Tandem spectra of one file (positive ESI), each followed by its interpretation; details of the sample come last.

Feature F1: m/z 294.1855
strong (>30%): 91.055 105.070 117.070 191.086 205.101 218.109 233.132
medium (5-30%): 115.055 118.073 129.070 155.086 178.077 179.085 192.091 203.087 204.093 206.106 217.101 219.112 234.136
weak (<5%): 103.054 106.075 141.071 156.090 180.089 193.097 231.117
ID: The ion is C20H24NO+. Confidence 1.00. It comes off at 4.7 min.
Peak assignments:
91.055 C7H7+
103.054 C8H7+
105.070 C8H9+
115.055 C9H7+
117.070 C9H9+
129.070 C10H9+
155.086 C12H11+
178.077 C14H10+•
179.085 C14H11+
191.086 C15H11+
204.093 C16H12+•
205.101 C16H13+ (C4H11NO lost)
218.109 C17H14+•
233.132 C18H17+ (C2H7NO lost)

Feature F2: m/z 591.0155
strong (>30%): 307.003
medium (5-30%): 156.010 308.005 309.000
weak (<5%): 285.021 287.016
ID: The ion is C20H18Cl2N8NaO4S2+. Class: Benzene and substituted derivatives. Confidence 0.97. It comes off at 3.1 min.

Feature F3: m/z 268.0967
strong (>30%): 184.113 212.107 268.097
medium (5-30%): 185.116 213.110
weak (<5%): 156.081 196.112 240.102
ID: The ion is C16H14NO3+. Possibly formed in the source. Confidence 0.99. It comes off at 5.5 min.
Peak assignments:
184.113 C13H14N+ (C3O3 lost)
196.112 C14H14N+ (C2O3 lost)
212.107 C14H14NO+ (C2O2 lost)
268.097 C16H14NO3+ (precursor)

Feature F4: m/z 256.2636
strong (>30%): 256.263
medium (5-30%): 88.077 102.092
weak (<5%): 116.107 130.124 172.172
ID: Ion C16H34NO+, likely [M+H]+ of C16H33NO; structure open. Confidence 0.97. It comes off at 7.7 min.
Peak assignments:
88.077 C4H10NO+
102.092 C5H12NO+
116.107 C6H14NO+
256.263 C16H34NO+ (precursor)

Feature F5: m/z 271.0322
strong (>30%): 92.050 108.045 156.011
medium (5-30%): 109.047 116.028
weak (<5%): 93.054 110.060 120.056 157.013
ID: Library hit: sulfamethizole; C9H10N4O2S2; [M+H]+; Cc1nnc(NS(=O)(=O)c2ccc(N)cc2)s1. It comes off at 0.3 min.
Peak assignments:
92.050 C6H6N+ from *c1ccc(N)cc1
108.045 C6H6NO+
110.060 C6H8NO+
116.028 C3H6N3S+
120.056 C6H6N3+
156.011 C6H6NO2S+ from *S(=O)(=O)c1ccc(N)cc1

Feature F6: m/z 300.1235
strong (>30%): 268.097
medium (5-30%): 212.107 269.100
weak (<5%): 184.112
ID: Ion C17H18NO4+, likely [M+H]+ of C17H17NO4; structure open. Confidence 1.00. It comes off at 5.1 min.
Peak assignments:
184.112 C13H14N+
212.107 C14H14NO+ (C3H4O3 lost)
268.097 C16H14NO3+ (CH4O lost)
Chance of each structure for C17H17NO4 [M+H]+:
COC(=O)c1cc2cc3c4c(c2oc1=O)CCCN4CCC3 (in silico) 0.20
none of these 0.80

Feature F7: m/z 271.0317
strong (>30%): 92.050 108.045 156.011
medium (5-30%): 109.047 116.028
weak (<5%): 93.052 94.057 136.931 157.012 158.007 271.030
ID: C9H10N4O2S2, seen as [M+H]+. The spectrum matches sulfamethizole, n1nc(C)sc1NS(=O)(=O)c1ccc(N)cc1 (MSI level 2). It comes off at 0.8 min.
Peak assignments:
92.050 C6H6N+ from *c1ccc(N)cc1
108.045 C6H6NO+
116.028 C3H6N3S+
156.011 C6H6NO2S+ from *S(=O)(=O)c1ccc(N)cc1
271.030 C9H11N4O2S2+ (precursor)

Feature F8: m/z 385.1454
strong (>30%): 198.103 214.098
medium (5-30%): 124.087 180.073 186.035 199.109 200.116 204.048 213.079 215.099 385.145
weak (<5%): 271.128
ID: Ion C18H21N6O2S+, likely [M+H]+ of C18H20N6O2S; structure open. Class: Benzene and substituted derivatives. Confidence 0.95. It comes off at 4.4 min.
Peak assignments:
124.087 C6H10N3+
204.048 C11H10NOS+
214.098 C12H12N3O+
271.128 C16H19N2S+
385.145 C18H21N6O2S+ (precursor)
Chance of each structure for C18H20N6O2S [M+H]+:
Cc1cc(C)nc(Nc2ccc(S(=O)(=O)Nc3nc(C)cc(C)n3)cc2)n1 (in silico) 0.23
none of these 0.77

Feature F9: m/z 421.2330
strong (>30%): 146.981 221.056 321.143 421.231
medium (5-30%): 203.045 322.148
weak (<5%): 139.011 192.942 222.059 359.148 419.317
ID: Ion C18H39NaO7P+, likely [M+Na]+ of C18H39O7P; structure open. Confidence 1.00. It comes off at 6.7 min.
Peak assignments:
146.981 C2H5NaO4P+
203.045 C6H13NaO4P+
221.056 C6H15NaO5P+
421.231 C18H39NaO7P+ (precursor)
Chance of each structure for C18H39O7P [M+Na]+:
Tri(butoxyethyl)phosphate, CCCCOCCOP(=O)(OCCOCCCC)OCCOCCCC 0.17
none of these 0.83

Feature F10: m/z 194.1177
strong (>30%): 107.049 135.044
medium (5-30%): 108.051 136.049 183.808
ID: The ion is C11H16NO2+. Confidence 1.00. It comes off at 3.2 min.
Peak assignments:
107.049 C7H7O+ (C4H9NO lost)
135.044 C8H7O2+ (C3H9N lost)
Chance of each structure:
(4-carboxyphenyl)methyl-trimethylazanium, C[N+](C)(C)Cc1ccc(C(=O)O)cc1 as [M]+ 0.14
2-phenyl-2-(trimethylazaniumyl)acetate, C[N+](C)(C)C(C(=O)[O-])c1ccccc1 as [M+H]+ 0.03
C[N+](C)(C)CC(=O)c1ccc(O)cc1 as [M]+ (in silico) 0.03
none of these 0.80

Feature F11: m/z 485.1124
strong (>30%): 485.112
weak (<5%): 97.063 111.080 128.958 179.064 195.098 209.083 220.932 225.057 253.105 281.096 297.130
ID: The ion is C23H21F3N2NaO3S+. Another ion of the same compound would help confirm this. Confidence 0.90. It comes off at 7.7 min.
Peak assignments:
97.063 C4H10NaO+
111.080 C7H11O+
128.958 C3F2NaS+
195.098 C12H13F2+
485.112 C23H21F3N2NaO3S+ (precursor)

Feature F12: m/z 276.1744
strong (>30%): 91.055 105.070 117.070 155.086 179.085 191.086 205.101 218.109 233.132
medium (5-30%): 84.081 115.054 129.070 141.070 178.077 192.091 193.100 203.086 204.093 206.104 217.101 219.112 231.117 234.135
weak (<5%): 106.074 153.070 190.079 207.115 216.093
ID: The ion is C20H22N+. Confidence 0.92. It comes off at 4.5 min.
Peak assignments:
84.081 C5H10N+
91.055 C7H7+
105.070 C8H9+
115.054 C9H7+
117.070 C9H9+
129.070 C10H9+
141.070 C11H9+
155.086 C12H11+
178.077 C14H10+•
179.085 C14H11+ (C6H11N lost)
191.086 C15H11+ (C5H11N lost)
203.086 C16H11+ (C4H11N lost)
204.093 C16H12+•
205.101 C16H13+ (C4H9N lost)
217.101 C17H13+ (C3H9N lost)
218.109 C17H14+•
231.117 C18H15+ (C2H7N lost)
233.132 C18H17+ (C2H5N lost)

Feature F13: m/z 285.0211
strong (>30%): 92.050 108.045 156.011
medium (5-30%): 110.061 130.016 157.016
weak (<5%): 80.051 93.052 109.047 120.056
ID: Neutral formula C10H9ClN4O2S ([M+H]+); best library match Sulfachloropyridazine, SMILES Nc1ccc(S(=O)(=O)Nc2ccc(Cl)nn2)cc1. It comes off at 2.3 min.
Peak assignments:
92.050 C6H6N+ from *c1ccc(N)cc1
108.045 C6H6NO+
110.061 C6H8NO+
120.056 C6H6N3+
130.016 C4H5ClN3+ from *Nc1ccc(Cl)nn1
156.011 C6H6NO2S+ from *S(=O)(=O)c1ccc(N)cc1

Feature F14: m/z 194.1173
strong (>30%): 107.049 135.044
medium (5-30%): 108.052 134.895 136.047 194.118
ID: The ion is C11H16NO2+. Confidence 1.00. It comes off at 13.5 min.
Peak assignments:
107.049 C7H7O+ (C4H9NO lost)
135.044 C8H7O2+ (C3H9N lost)
194.118 C11H16NO2+ (precursor)
Chance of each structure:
(4-carboxyphenyl)methyl-trimethylazanium, C[N+](C)(C)Cc1ccc(C(=O)O)cc1 as [M]+ 0.14
2-phenyl-2-(trimethylazaniumyl)acetate, C[N+](C)(C)C(C(=O)[O-])c1ccccc1 as [M+H]+ 0.03
C[N+](C)(C)CC(=O)c1ccc(O)cc1 as [M]+ (in silico) 0.03
none of these 0.80

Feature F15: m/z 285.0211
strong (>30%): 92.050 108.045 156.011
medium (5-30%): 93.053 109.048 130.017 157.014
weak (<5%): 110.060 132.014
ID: Neutral formula C10H9ClN4O2S ([M+H]+); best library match Sulfachloropyridazine, SMILES Nc1ccc(S(=O)(=O)Nc2ccc(Cl)nn2)cc1. It comes off at 3.1 min.
Peak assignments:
92.050 C6H6N+ from *c1ccc(N)cc1
108.045 C6H6NO+
110.060 C6H8NO+
130.017 C4H5ClN3+ from *Nc1ccc(Cl)nn1
156.011 C6H6NO2S+ from *S(=O)(=O)c1ccc(N)cc1

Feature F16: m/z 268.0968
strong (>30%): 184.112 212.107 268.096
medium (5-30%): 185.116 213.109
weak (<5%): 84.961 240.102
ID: The ion is C16H14NO3+. Confidence 0.99. It comes off at 5.1 min.
Peak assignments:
184.112 C13H14N+ (C3O3 lost)
212.107 C14H14NO+ (C2O2 lost)
240.102 C15H14NO2+ (CO lost)
268.096 C16H14NO3+ (precursor)
Chance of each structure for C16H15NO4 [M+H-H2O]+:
Coumarin 343, O=C(O)c1cc2cc3c4c(c2oc1=O)CCCN4CCC3 0.30
none of these 0.70

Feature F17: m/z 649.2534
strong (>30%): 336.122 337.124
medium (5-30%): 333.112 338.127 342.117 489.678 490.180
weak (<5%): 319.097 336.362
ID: The ion is C36H38N2NaO8+. Confidence 0.91. It comes off at 5.5 min.
Peak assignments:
333.112 C21H17O4+
336.122 C18H19NNaO4+
337.124 C24H17O2+
342.117 C13H21NNaO8+

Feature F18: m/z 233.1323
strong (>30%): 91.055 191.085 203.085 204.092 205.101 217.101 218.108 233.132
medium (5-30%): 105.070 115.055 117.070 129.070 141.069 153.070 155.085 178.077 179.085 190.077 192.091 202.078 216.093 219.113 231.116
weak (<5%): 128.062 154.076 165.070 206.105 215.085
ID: The ion is C18H17+. Class: Dibenzocycloheptenes. Confidence 1.00. It comes off at 4.5 min.
Peak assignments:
91.055 C7H7+
105.070 C8H9+
115.055 C9H7+
117.070 C9H9+
129.070 C10H9+
141.069 C11H9+ (C7H8 lost)
153.070 C12H9+ (C6H8 lost)
155.085 C12H11+ (C6H6 lost)
178.077 C14H10+•
179.085 C14H11+ (C4H6 lost)
190.077 C15H10+•
191.085 C15H11+ (C3H6 lost)
203.085 C16H11+ (C2H6 lost)
205.101 C16H13+ (C2H4 lost)
217.101 C17H13+ (CH4 lost)
218.108 C17H14+•
233.132 C18H17+ (precursor)

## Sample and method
Mass spectrometer: maXis
This injection: run type: standard; material: standard mix; method: maXis LC-MS/MS
Data set: Seaweed Digestion Cultures
Tags: fish, seaweed, metabolomics
